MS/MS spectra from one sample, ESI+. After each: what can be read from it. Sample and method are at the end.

spec = Spectrum(id="F1", charge_state="1+", precursor_mz=587.2495, mz=np.array([105.046,287.139,299.139,301.118,302.119,363.011,375.219,463.970,521.787]), y=np.array([43,187,999,961,56,57,52,65,54]), ion=["","C16H19N2O3+","C17H19N2O3+","C16H17N2O4+","","","","",""])
Result: C32H35N4O7+; most likely C32H34N4O7 as [M+H]+. No structure assigned. tR 7.5 min.

spec = Spectrum(id="F2", charge_state="1+", precursor_mz=526.2640, mz=np.array([50.072,85.029,113.023,116.994,141.018,159.029,166.121,191.107,205.123,231.140,245.153,273.075,287.200,288.203,389.417,463.231]), y=np.array([33,64,65,43,494,52,37,612,468,42,83,44,999,47,52,339]), ion=["","C4H5O2+","C5H5O3+","","C6H5O4+","C6H7O5+","","C12H15O2+","C13H17O2+","","C16H21O2+","C15H13O5+","C19H27O2+","","","C25H35O8+ loss of CH5NO2"])
Result: C26H40NO10+; most likely C26H36O10 as [M+NH4]+. No structure assigned. tR 5.2 min.

spec = Spectrum(id="F3", charge_state="1+", precursor_mz=277.2368, mz=np.array([57.070,67.055,71.086,72.923,79.054,81.070,85.101,89.060,93.070,95.049,95.086,105.070,107.085,109.065,109.101,119.085,121.101,123.080,133.102,135.117,137.096,151.096,179.142,259.204]), y=np.array([217,201,243,90,178,498,204,999,441,148,424,108,200,415,217,139,187,500,129,205,120,168,125,144]), ion=["C4H9+","C5H7+","C5H11+","","C6H7+","C6H9+","C6H13+","","C7H9+","C6H7O+","C7H11+","C8H9+","C8H11+","C7H9O+","C8H13+","C9H11+","C9H13+","C8H11O+","C10H13+","C10H15+","C9H13O+","C6H15O4+","C12H19O+ loss of C3H14O3",""])
Result: C15H33O4+; most likely C15H32O4 as [M+H]+. No structure assigned. tR 5.9 min.

spec = Spectrum(id="F4", charge_state="1+", precursor_mz=293.1741, mz=np.array([56.971,57.070,67.055,69.070,81.070,81.868,93.070,95.085,96.890,107.085,109.102,140.157,149.132,150.078,172.829,191.141,205.774,237.111,293.174]), y=np.array([41,56,116,53,224,50,76,91,42,121,70,49,75,49,51,58,58,109,999]), ion=["","C4H9+","C5H7+","C5H9+","C6H9+","","C7H9+","C7H11+","","C8H11+","C8H13+","","C11H17+","","","","","","C17H25O4+ (precursor)"])
Result: Ion formula C17H25O4+; adduct and structure open. tR 6.5 min.

spec = Spectrum(id="F5", charge_state="1+", precursor_mz=217.1070, mz=np.array([55.055,83.049,87.044,92.020,111.044,129.055,142.114,151.824,155.070,173.081,217.107]), y=np.array([42,191,43,34,285,77,44,41,999,259,461]), ion=["C4H7+","C5H7O+","C4H7O2+","","C6H7O2+","C6H9O3+ loss of C4H8O2","","","C8H11O3+ loss of C2H6O2","C8H13O4+ loss of C2H4O","C10H17O5+ (precursor)"])
Result: C10H17O5+; most likely C10H16O5 as [M+H]+. No structure assigned. tR 2.8 min.
Structure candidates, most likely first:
  Lactone G (AA-DEG), O=C1CCCCC(=O)OCCOCCO1 as [M+H]+ (0.30)
  bis(2-hydroxyethyl) hexanedioate, O=C(CCCCC(=O)OCCO)OCCO as [M+H-H2O]+ (0.17)
  other (0.53)

spec = Spectrum(id="F6", charge_state="1+", precursor_mz=170.1536, mz=np.array([55.055,58.066,60.045,69.070,72.045,72.081,86.097,88.968,89.071,111.091,111.117,128.143,128.951,129.147,146.962,170.154]), y=np.array([32,26,249,422,19,25,15,17,17,26,183,999,73,44,60,624]), ion=["","","C2H6NO+","C5H9+","","","","","","","C8H15+ loss of C2H5NO","C8H18N+ loss of C2H2O","","","","C10H20NO+ (precursor)"])
Result: Ion formula C10H20NO+; adduct and structure open. tR 11.8 min.

spec = Spectrum(id="F7", charge_state="1+", precursor_mz=197.1282, mz=np.array([67.055,72.937,109.101,113.964,114.966,115.964,131.974,132.976,137.060,137.096,154.123,179.155,197.128]), y=np.array([196,92,110,280,105,90,250,66,67,999,214,61,70]), ion=["C5H7+","","C8H13+ loss of C2H4N2O2","","","","","","C8H9O2+ loss of C2H8N2","C9H13O+ loss of CH4N2O","C9H16NO+ loss of HNCO","","C10H17N2O2+ (precursor)"])
Result: Ion formula C10H17N2O2+; adduct and structure open. tR 2.6 min.

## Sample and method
Organism: Homo sapiens
Acquired on: Q Exactive
Study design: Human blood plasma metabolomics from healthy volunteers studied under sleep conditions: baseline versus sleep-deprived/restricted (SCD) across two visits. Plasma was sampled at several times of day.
Extract: methanol-water (4:1)
Time: Visit1
Material: blood plasma
Method: C18 positive mode Q Exactive
Clinical group: healthy baseline
Sampling clock time: 8:05
Data set: ONR Primary - Human-Plasma
